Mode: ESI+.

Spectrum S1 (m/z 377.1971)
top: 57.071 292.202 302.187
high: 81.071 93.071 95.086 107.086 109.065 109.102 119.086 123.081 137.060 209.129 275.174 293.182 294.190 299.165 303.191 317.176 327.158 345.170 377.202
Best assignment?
Likely formula C21H28O6 ([M+H]+, ion C21H29O6+). Confidence 0.93. Retention 9.8 min.
Peak formulas, by exact mass: 57.071 C4H9+; 81.071 C6H9+; 93.071 C7H9+; 95.086 C7H11+; 107.086 C8H11+; 109.065 C7H9O+; 109.102 C8H13+; 119.086 C9H11+; 137.060 C8H9O2+; 299.165 C19H23O3+ (C2H6O3 lost); 317.176 C19H25O4+ (C2H4O2 lost); 327.158 C20H23O4+ (CH6O2 lost); 345.170 C20H25O5+ (CH4O lost)

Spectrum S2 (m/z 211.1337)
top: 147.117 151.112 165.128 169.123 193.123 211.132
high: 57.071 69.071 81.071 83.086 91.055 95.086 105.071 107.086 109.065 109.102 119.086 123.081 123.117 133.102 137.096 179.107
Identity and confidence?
Likely formula C12H18O3 ([M+H]+, ion C12H19O3+). Confidence 0.75. Retention 9.9 min.
Peak formulas, by exact mass: 57.071 C4H9+; 69.071 C5H9+; 81.071 C6H9+; 83.086 C6H11+; 91.055 C7H7+; 95.086 C7H11+; 105.071 C8H9+; 107.086 C8H11+; 109.065 C7H9O+; 109.102 C8H13+; 119.086 C9H11+ (C3H8O3 lost); 123.117 C9H15+ (C3H4O3 lost); 137.096 C9H13O+ (C3H6O2 lost); 147.117 C11H15+ (CH2O2 + H2O lost); 151.112 C10H15O+ (C2H4O2 lost); 165.128 C11H17O+ (CH2O2 lost); 169.123 C10H17O2+ (C2H2O lost); 179.107 C11H15O2+ (CH4O lost); 193.123 C12H17O2+ (H2O lost); 211.132 C12H19O3+ (precursor)

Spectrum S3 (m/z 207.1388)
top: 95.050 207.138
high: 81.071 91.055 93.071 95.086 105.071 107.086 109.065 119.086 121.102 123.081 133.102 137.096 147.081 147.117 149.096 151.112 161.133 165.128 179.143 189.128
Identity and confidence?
Ion formula C13H19O2+; adduct and structure open. Confidence 1.00. Retention 9.9 min.
Peak formulas, by exact mass: 81.071 C6H9+; 91.055 C7H7+; 93.071 C7H9+; 95.050 C6H7O+; 95.086 C7H11+; 105.071 C8H9+; 107.086 C8H11+; 109.065 C7H9O+ (C6H10O lost); 119.086 C9H11+ (C4H8O2 lost); 137.096 C9H13O+ (C4H6O lost); 147.081 C10H11O+ (C3H8O lost); 147.117 C11H15+ (C2H4O2 lost); 149.096 C10H13O+ (C3H6O lost); 151.112 C10H15O+ (C3H4O lost); 161.133 C12H17+ (CH2O2 lost); 165.128 C11H17O+ (C2H2O lost); 179.143 C12H19O+ (CO lost); 189.128 C13H17O+ (H2O lost); 207.138 C13H19O2+ (precursor)

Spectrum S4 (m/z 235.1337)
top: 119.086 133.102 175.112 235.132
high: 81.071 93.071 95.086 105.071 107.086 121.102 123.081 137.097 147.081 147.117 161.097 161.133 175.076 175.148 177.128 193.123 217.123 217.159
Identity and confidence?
Ion formula C14H19O3+; adduct and structure open. Confidence 1.00. Retention 9.9 min.
Peak formulas, by exact mass: 81.071 C6H9+; 93.071 C7H9+; 95.086 C7H11+; 105.071 C8H9+; 107.086 C8H11+; 119.086 C9H11+; 137.097 C9H13O+ (C5H6O2 lost); 147.081 C10H11O+ (C4H8O2 lost); 147.117 C11H15+ (C3H4O3 lost); 161.097 C11H13O+ (C3H6O2 lost); 161.133 C12H17+ (C2H2O3 lost); 175.076 C11H11O2+ (C3H8O lost); 175.112 C12H15O+ (C2H4O2 lost); 177.128 C12H17O+ (C2H2O2 lost); 193.123 C12H17O2+ (C2H2O lost); 217.123 C14H17O2+ (H2O lost); 235.132 C14H19O3+ (precursor)

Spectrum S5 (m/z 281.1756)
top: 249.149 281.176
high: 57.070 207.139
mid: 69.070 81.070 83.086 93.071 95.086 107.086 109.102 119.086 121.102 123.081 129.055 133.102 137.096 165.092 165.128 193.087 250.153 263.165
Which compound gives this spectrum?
Level 3: related to the [M+H]+ ion of Methyl jasmonate, CCC=CCC1C(=O)CCC1CC(=O)OC, with +C3H4O (+56.0262 Da). So [M+H]+ of C16H24O4. The formula is firmer than the structure. Retention 9.9 min.
Peak formulas, by exact mass: 57.070 C4H9+; 69.070 C5H9+; 81.070 C6H9+; 83.086 C6H11+; 93.071 C7H9+; 95.086 C7H11+; 107.086 C8H11+; 109.102 C8H13+; 119.086 C9H11+; 137.096 C9H13O+; 165.092 C10H13O2+; 165.128 C11H17O+; 193.087 C11H13O3+ (C5H12O lost); 207.139 C13H19O2+ (C3H6O2 lost); 249.149 C15H21O3+ (CH4O lost); 263.165 C16H23O3+ (H2O lost); 281.176 C16H25O4+ (precursor)

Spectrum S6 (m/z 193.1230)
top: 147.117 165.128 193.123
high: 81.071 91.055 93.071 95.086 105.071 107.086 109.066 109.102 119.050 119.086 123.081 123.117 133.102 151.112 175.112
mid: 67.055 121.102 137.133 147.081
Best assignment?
Ion formula C12H17O2+; adduct and structure open. Confidence 1.00. Retention 9.9 min.
Peak formulas, by exact mass: 67.055 C5H7+; 81.071 C6H9+; 91.055 C7H7+; 93.071 C7H9+; 95.086 C7H11+ (C5H6O2 lost); 105.071 C8H9+ (C4H8O2 lost); 107.086 C8H11+ (C4H6O2 lost); 109.066 C7H9O+ (C5H8O lost); 109.102 C8H13+ (C4H4O2 lost); 119.050 C8H7O+ (C4H10O lost); 119.086 C9H11+ (C3H6O2 lost); 123.117 C9H15+ (C3H2O2 lost); 137.133 C10H17+ (C2O2 lost); 147.081 C10H11O+ (C2H6O lost); 147.117 C11H15+ (CH2O2 lost); 151.112 C10H15O+ (C2H2O lost); 165.128 C11H17O+ (CO lost); 175.112 C12H15O+ (H2O lost); 193.123 C12H17O2+ (precursor)

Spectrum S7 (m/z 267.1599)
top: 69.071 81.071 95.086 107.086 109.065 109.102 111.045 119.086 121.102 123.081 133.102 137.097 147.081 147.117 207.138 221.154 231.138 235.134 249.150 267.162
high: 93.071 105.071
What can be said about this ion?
Ion formula C15H23O4+; adduct and structure open. Confidence 0.99. Retention 9.9 min.
Peak formulas, by exact mass: 69.071 C5H9+; 81.071 C6H9+; 93.071 C7H9+; 95.086 C7H11+; 105.071 C8H9+; 107.086 C8H11+; 109.065 C7H9O+; 109.102 C8H13+; 111.045 C6H7O2+; 119.086 C9H11+; 137.097 C9H13O+; 147.081 C10H11O+; 147.117 C11H15+; 207.138 C13H19O2+ (C2H4O2 lost); 221.154 C14H21O2+ (CH2O2 lost); 231.138 C15H19O2+ (2 H2O lost); 235.134 C14H19O3+ (CH4O lost); 249.150 C15H21O3+ (H2O lost); 267.162 C15H23O4+ (precursor)

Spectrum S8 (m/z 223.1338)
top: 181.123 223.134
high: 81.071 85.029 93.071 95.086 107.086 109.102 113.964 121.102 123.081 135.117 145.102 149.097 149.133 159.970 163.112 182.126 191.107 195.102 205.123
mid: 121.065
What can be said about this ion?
Ion formula C13H19O3+; adduct and structure open. Confidence 1.00. Retention 9.9 min.
Peak formulas, by exact mass: 81.071 C6H9+; 85.029 C4H5O2+; 93.071 C7H9+; 95.086 C7H11+; 107.086 C8H11+; 109.102 C8H13+; 121.065 C8H9O+; 135.117 C10H15+ (C3H4O3 lost); 145.102 C11H13+ (C2H6O3 lost); 149.097 C10H13O+ (C3H6O2 lost); 149.133 C11H17+ (C2H2O3 lost); 163.112 C11H15O+ (C2H4O2 lost); 181.123 C11H17O2+ (C2H2O lost); 191.107 C12H15O2+ (CH4O lost); 195.102 C11H15O3+ (C2H4 lost); 205.123 C13H17O2+ (H2O lost); 223.134 C13H19O3+ (precursor)

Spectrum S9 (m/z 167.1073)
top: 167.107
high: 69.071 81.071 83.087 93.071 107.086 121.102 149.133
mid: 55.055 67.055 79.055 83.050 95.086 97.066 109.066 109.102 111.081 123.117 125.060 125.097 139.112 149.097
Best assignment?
Ion formula C10H15O2+; adduct and structure open. Confidence 0.99. Retention 9.9 min.
Peak formulas, by exact mass: 55.055 C4H7+; 67.055 C5H7+; 69.071 C5H9+ (C5H6O2 lost); 79.055 C6H7+ (C4H8O2 lost); 81.071 C6H9+ (C4H6O2 lost); 83.050 C5H7O+ (C5H8O lost); 83.087 C6H11+ (C4H4O2 lost); 93.071 C7H9+ (C3H6O2 lost); 95.086 C7H11+ (C3H4O2 lost); 97.066 C6H9O+ (C4H6O lost); 107.086 C8H11+ (C2H4O2 lost); 109.066 C7H9O+ (C3H6O lost); 109.102 C8H13+ (C2H2O2 lost); 111.081 C7H11O+ (C3H4O lost); 123.117 C9H15+ (CO2 lost); 125.060 C7H9O2+ (C3H6 lost); 125.097 C8H13O+ (C2H2O lost); 139.112 C9H15O+ (CO lost); 149.097 C10H13O+ (H2O lost); 167.107 C10H15O2+ (precursor)

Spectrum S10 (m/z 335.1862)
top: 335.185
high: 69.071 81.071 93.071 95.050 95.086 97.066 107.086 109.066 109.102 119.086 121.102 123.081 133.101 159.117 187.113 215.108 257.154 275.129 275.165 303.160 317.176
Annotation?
Ion formula C19H27O5+; adduct and structure open. Confidence 0.98. Retention 10.0 min.
Peak formulas, by exact mass: 69.071 C5H9+; 81.071 C6H9+; 93.071 C7H9+; 95.050 C6H7O+; 95.086 C7H11+; 97.066 C6H9O+; 107.086 C8H11+; 109.066 C7H9O+; 109.102 C8H13+; 119.086 C9H11+; 159.117 C12H15+; 187.113 C13H15O+; 215.108 C14H15O2+; 257.154 C17H21O2+ (C2H6O3 lost); 275.129 C16H19O4+ (C3H8O lost); 275.165 C17H23O3+ (C2H4O2 lost); 303.160 C18H23O4+ (CH4O lost); 317.176 C19H25O4+ (H2O lost); 335.185 C19H27O5+ (precursor)

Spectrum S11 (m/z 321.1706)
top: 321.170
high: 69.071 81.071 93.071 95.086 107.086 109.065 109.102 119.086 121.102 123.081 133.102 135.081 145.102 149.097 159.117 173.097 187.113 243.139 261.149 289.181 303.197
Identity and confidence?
Ion formula C18H25O5+; adduct and structure open. Confidence 0.98. Retention 10.0 min.
Peak formulas, by exact mass: 69.071 C5H9+; 81.071 C6H9+; 93.071 C7H9+; 95.086 C7H11+; 107.086 C8H11+; 109.065 C7H9O+; 109.102 C8H13+; 119.086 C9H11+; 135.081 C9H11O+; 145.102 C11H13+; 149.097 C10H13O+; 159.117 C12H15+; 173.097 C12H13O+; 187.113 C13H15O+; 243.139 C16H19O2+ (C2H6O3 lost); 261.149 C16H21O3+ (C2H4O2 lost); 321.170 C18H25O5+ (precursor)

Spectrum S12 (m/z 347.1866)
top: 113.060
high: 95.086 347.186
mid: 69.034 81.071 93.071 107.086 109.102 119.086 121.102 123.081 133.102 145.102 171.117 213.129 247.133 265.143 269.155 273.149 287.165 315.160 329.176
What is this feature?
Ion formula C20H27O5+; adduct and structure open. Confidence 0.99. Retention 10.0 min.
Peak formulas, by exact mass: 69.034 C4H5O+; 81.071 C6H9+; 93.071 C7H9+; 95.086 C7H11+; 107.086 C8H11+; 109.102 C8H13+; 113.060 C6H9O2+; 119.086 C9H11+; 145.102 C11H13+; 171.117 C13H15+; 213.129 C15H17O+; 247.133 C15H19O3+; 265.143 C15H21O4+ (C5H6O lost); 269.155 C18H21O2+ (C2H6O3 lost); 273.149 C17H21O3+ (C3H6O2 lost); 287.165 C18H23O3+ (C2H4O2 lost); 315.160 C19H23O4+ (CH4O lost); 329.176 C20H25O4+ (H2O lost); 347.186 C20H27O5+ (precursor)

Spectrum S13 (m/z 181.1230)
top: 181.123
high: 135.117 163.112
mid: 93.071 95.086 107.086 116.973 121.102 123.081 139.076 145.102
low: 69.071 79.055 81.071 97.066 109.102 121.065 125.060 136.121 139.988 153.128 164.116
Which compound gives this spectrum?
Putatively Dihydroactinidiolide (C11H16O2, [M+H]+): CC1(C)CCCC2(C)OC(=O)C=C12. (Benzofurans) Possibly an in-source product of S8. Retention 10.0 min.
Peak formulas, by exact mass: 69.071 C5H9+; 79.055 C6H7+; 81.071 C6H9+; 93.071 C7H9+ (C4H8O2 lost); 95.086 C7H11+ (C4H6O2 lost); 97.066 C6H9O+ (C5H8O lost); 107.086 C8H11+ (C3H6O2 lost); 109.102 C8H13+ (C3H4O2 lost); 121.065 C8H9O+ (C3H8O lost); 125.060 C7H9O2+ (C4H8 lost); 135.117 C10H15+ (CH2O2 lost); 139.076 C8H11O2+ (C3H6 lost); 145.102 C11H13+ (2 H2O lost); 153.128 C10H17O+ (CO lost); 163.112 C11H15O+ (H2O lost); 181.123 C11H17O2+ (precursor)

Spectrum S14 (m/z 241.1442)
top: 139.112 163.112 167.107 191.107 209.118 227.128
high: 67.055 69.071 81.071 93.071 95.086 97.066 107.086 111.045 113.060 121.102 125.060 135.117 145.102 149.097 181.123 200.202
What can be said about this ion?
Ion formula C13H21O4+; adduct and structure open. Confidence 1.00. Retention 10.0 min.
Peak formulas, by exact mass: 67.055 C5H7+; 69.071 C5H9+; 81.071 C6H9+; 93.071 C7H9+; 95.086 C7H11+; 97.066 C6H9O+; 107.086 C8H11+; 111.045 C6H7O2+; 113.060 C6H9O2+; 125.060 C7H9O2+; 135.117 C10H15+; 139.112 C9H15O+; 145.102 C11H13+ (C2H8O4 lost); 149.097 C10H13O+ (C3H8O3 lost); 163.112 C11H15O+ (C2H6O3 lost); 167.107 C10H15O2+ (C3H6O2 lost); 181.123 C11H17O2+ (C2H4O2 lost); 191.107 C12H15O2+ (CH6O2 lost); 209.118 C12H17O3+ (CH4O lost); 227.128 C12H19O4+ (CH2 lost)

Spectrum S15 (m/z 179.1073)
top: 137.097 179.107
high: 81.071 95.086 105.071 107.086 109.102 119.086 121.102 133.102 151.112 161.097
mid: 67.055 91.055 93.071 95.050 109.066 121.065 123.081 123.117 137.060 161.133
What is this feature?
Ion formula C11H15O2+; adduct and structure open. Class: Organooxygen compounds. Confidence 1.00. Retention 10.0 min.
Peak formulas, by exact mass: 67.055 C5H7+; 81.071 C6H9+ (C5H6O2 lost); 91.055 C7H7+ (C4H8O2 lost); 93.071 C7H9+ (C4H6O2 lost); 95.050 C6H7O+ (C5H8O lost); 95.086 C7H11+ (C4H4O2 lost); 105.071 C8H9+ (C3H6O2 lost); 107.086 C8H11+ (C3H4O2 lost); 109.066 C7H9O+ (C4H6O lost); 109.102 C8H13+ (C3H2O2 lost); 119.086 C9H11+ (C2H4O2 lost); 121.065 C8H9O+ (C3H6O lost); 123.117 C9H15+ (C2O2 lost); 137.060 C8H9O2+ (C3H6 lost); 137.097 C9H13O+ (C2H2O lost); 151.112 C10H15O+ (CO lost); 161.097 C11H13O+ (H2O lost); 179.107 C11H15O2+ (precursor)

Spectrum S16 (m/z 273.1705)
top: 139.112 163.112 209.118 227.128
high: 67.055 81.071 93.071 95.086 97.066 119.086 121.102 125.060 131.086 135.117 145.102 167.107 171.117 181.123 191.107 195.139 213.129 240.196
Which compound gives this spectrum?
Likely formula C14H24O5 ([M+H]+, ion C14H25O5+). Confidence 0.97. Retention 10.0 min.
Peak formulas, by exact mass: 67.055 C5H7+; 81.071 C6H9+; 93.071 C7H9+; 95.086 C7H11+; 97.066 C6H9O+; 119.086 C9H11+; 125.060 C7H9O2+; 131.086 C10H11+; 135.117 C10H15+; 139.112 C9H15O+; 145.102 C11H13+; 163.112 C11H15O+; 167.107 C10H15O2+; 171.117 C13H15+; 181.123 C11H17O2+ (C3H8O3 lost); 191.107 C12H15O2+ (C2H10O3 lost); 195.139 C12H19O2+ (C2H6O3 lost); 209.118 C12H17O3+ (C2H8O2 lost); 227.128 C12H19O4+ (C2H6O lost)

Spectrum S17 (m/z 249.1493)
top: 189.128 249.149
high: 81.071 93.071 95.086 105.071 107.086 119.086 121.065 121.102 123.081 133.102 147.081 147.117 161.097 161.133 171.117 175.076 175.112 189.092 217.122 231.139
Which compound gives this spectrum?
Ion formula C15H21O3+; adduct and structure open. Confidence 1.00. Retention 10.0 min.
Peak formulas, by exact mass: 81.071 C6H9+; 93.071 C7H9+; 95.086 C7H11+; 105.071 C8H9+; 107.086 C8H11+; 119.086 C9H11+; 121.065 C8H9O+; 147.081 C10H11O+; 147.117 C11H15+; 161.097 C11H13O+ (C4H8O2 lost); 161.133 C12H17+ (C3H4O3 lost); 171.117 C13H15+ (C2H6O3 lost); 175.076 C11H11O2+ (C4H10O lost); 175.112 C12H15O+ (C3H6O2 lost); 189.092 C12H13O2+ (C3H8O lost); 189.128 C13H17O+ (C2H4O2 lost); 217.122 C14H17O2+ (CH4O lost); 231.139 C15H19O2+ (H2O lost); 249.149 C15H21O3+ (precursor)

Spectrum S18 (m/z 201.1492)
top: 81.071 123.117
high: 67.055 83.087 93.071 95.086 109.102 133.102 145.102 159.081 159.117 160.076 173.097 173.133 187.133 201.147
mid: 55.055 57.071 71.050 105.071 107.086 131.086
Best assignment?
Likely formula C11H20O3 ([M+H]+, ion C11H21O3+). Confidence 0.92. Retention 10.0 min.
Peak formulas, by exact mass: 55.055 C4H7+; 57.071 C4H9+; 67.055 C5H7+; 71.050 C4H7O+; 81.071 C6H9+; 83.087 C6H11+; 93.071 C7H9+; 95.086 C7H11+; 105.071 C8H9+ (C3H12O3 lost); 107.086 C8H11+ (C3H10O3 lost); 109.102 C8H13+ (C3H8O3 lost); 123.117 C9H15+ (C2H6O3 lost); 131.086 C10H11+ (CH10O3 lost); 187.133 C10H19O3+ (CH2 lost); 201.147 C11H21O3+ (precursor)
Structure candidates for C11H20O3 [M+H]+, most likely first: Methyl 9-oxodecanoate, COC(=O)CCCCCCCC(C)=O, p=0.43; methyl (2S,4S,6R)-2,4,6-trimethyl-7-oxoheptanoate, COC(=O)C(C)CC(C)CC(C)C=O, p=0.05; other, p=0.52

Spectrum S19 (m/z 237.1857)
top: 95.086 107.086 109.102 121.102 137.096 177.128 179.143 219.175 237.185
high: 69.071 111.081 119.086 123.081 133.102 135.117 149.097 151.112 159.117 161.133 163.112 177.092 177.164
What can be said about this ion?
Ion formula C15H25O2+; adduct and structure open. Class: Prenol lipids. Confidence 1.00. Retention 10.0 min.
Peak formulas, by exact mass: 69.071 C5H9+; 95.086 C7H11+; 107.086 C8H11+; 109.102 C8H13+; 111.081 C7H11O+; 119.086 C9H11+; 135.117 C10H15+; 137.096 C9H13O+; 149.097 C10H13O+ (C5H12O lost); 151.112 C10H15O+ (C5H10O lost); 159.117 C12H15+ (C3H10O2 lost); 161.133 C12H17+ (C3H8O2 lost); 163.112 C11H15O+ (C4H10O lost); 177.128 C12H17O+ (C3H8O lost); 177.164 C13H21+ (C2H4O2 lost); 179.143 C12H19O+ (C3H6O lost); 219.175 C15H23O+ (H2O lost); 237.185 C15H25O2+ (precursor)

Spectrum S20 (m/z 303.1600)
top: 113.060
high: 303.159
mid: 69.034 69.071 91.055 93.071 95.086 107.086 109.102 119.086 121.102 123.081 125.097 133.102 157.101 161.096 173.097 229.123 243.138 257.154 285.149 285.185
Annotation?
Ion formula C18H23O4+; adduct and structure open. Confidence 0.99. Retention 10.0 min.
Peak formulas, by exact mass: 69.034 C4H5O+; 69.071 C5H9+; 91.055 C7H7+; 93.071 C7H9+; 95.086 C7H11+; 107.086 C8H11+; 109.102 C8H13+; 113.060 C6H9O2+; 119.086 C9H11+; 125.097 C8H13O+; 157.101 C12H13+; 161.096 C11H13O+; 173.097 C12H13O+; 229.123 C15H17O2+ (C3H6O2 lost); 243.138 C16H19O2+ (C2H4O2 lost); 257.154 C17H21O2+ (CH2O2 lost); 285.149 C18H21O3+ (H2O lost); 303.159 C18H23O4+ (precursor)

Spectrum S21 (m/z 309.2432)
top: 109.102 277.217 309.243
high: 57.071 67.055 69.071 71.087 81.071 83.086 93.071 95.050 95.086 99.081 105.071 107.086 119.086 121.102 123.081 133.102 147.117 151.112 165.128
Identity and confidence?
Ion formula C19H33O3+; adduct and structure open. Confidence 1.00. Retention 10.0 min.
Peak formulas, by exact mass: 57.071 C4H9+; 67.055 C5H7+; 69.071 C5H9+; 71.087 C5H11+; 81.071 C6H9+; 83.086 C6H11+; 93.071 C7H9+; 95.050 C6H7O+; 95.086 C7H11+; 99.081 C6H11O+; 105.071 C8H9+; 107.086 C8H11+; 109.102 C8H13+; 119.086 C9H11+; 147.117 C11H15+; 151.112 C10H15O+; 165.128 C11H17O+; 277.217 C18H29O2+ (CH4O lost); 309.243 C19H33O3+ (precursor)

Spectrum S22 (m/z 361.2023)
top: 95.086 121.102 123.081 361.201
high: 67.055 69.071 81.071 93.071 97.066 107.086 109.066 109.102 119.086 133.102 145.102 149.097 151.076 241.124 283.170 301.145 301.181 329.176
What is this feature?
Ion formula C21H29O5+; adduct and structure open. Confidence 1.00. Retention 10.0 min.
Peak formulas, by exact mass: 67.055 C5H7+; 69.071 C5H9+; 81.071 C6H9+; 93.071 C7H9+; 95.086 C7H11+; 97.066 C6H9O+; 107.086 C8H11+; 109.066 C7H9O+; 109.102 C8H13+; 119.086 C9H11+; 145.102 C11H13+; 149.097 C10H13O+; 151.076 C9H11O2+; 241.124 C16H17O2+; 283.170 C19H23O2+ (C2H6O3 lost); 301.145 C18H21O4+ (C3H8O lost); 301.181 C19H25O3+ (C2H4O2 lost); 329.176 C20H25O4+ (CH4O lost); 361.201 C21H29O5+ (precursor)

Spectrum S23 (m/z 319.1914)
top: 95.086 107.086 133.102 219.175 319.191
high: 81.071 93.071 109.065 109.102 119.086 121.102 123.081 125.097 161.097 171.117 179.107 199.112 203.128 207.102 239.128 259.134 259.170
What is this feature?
Ion formula C19H27O4+; adduct and structure open. Confidence 0.99. Retention 10.1 min.
Peak formulas, by exact mass: 81.071 C6H9+; 93.071 C7H9+; 95.086 C7H11+; 107.086 C8H11+; 109.065 C7H9O+; 109.102 C8H13+; 119.086 C9H11+; 125.097 C8H13O+; 161.097 C11H13O+; 171.117 C13H15+; 179.107 C11H15O2+; 199.112 C14H15O+; 203.128 C10H19O4+; 207.102 C12H15O3+; 219.175 C15H23O+; 239.128 C13H19O4+ (C6H8 lost); 259.134 C16H19O3+ (C3H8O lost); 259.170 C17H23O2+ (C2H4O2 lost); 319.191 C19H27O4+ (precursor)

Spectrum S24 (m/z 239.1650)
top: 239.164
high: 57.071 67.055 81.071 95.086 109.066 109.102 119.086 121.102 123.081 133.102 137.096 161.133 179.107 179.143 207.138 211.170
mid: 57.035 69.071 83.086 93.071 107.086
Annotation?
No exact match. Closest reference: Walleminone, C=C1CC(O)C(O)C(C)C(=O)CC2C1CC2(C)C ([M+H]+ 253.1798), shifted by -14.0157 (-CH2). Ion C14H23O3+, neutral C14H22O3. Treat the relationship as a lead only. Retention 10.1 min.
Peak formulas, by exact mass: 57.071 C4H9+; 67.055 C5H7+; 69.071 C5H9+; 81.071 C6H9+; 83.086 C6H11+; 93.071 C7H9+; 95.086 C7H11+; 107.086 C8H11+; 109.066 C7H9O+; 109.102 C8H13+; 119.086 C9H11+; 137.096 C9H13O+; 161.133 C12H17+ (C2H6O3 lost); 179.107 C11H15O2+ (C3H8O lost); 179.143 C12H19O+ (C2H4O2 lost); 239.164 C14H23O3+ (precursor)

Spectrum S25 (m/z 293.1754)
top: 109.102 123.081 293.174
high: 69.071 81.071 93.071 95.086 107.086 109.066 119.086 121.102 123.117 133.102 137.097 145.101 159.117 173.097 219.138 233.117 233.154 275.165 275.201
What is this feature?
Ion formula C17H25O4+; adduct and structure open. Confidence 1.00. Retention 10.1 min.
Peak formulas, by exact mass: 69.071 C5H9+; 81.071 C6H9+; 93.071 C7H9+; 95.086 C7H11+; 107.086 C8H11+; 109.066 C7H9O+; 109.102 C8H13+; 119.086 C9H11+; 123.117 C9H15+; 137.097 C9H13O+; 145.101 C11H13+; 159.117 C12H15+; 173.097 C12H13O+; 219.138 C14H19O2+ (C3H6O2 lost); 233.117 C14H17O3+ (C3H8O lost); 233.154 C15H21O2+ (C2H4O2 lost); 275.165 C17H23O3+ (H2O lost); 293.174 C17H25O4+ (precursor)

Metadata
Listed for the study as a whole: Synechococcus, environmental samples
Acquired on: Q Exactive
Method: Pos mode, MS2
Title: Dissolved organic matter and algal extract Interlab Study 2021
Keywords: Marine water, Phytoplankton
Accession: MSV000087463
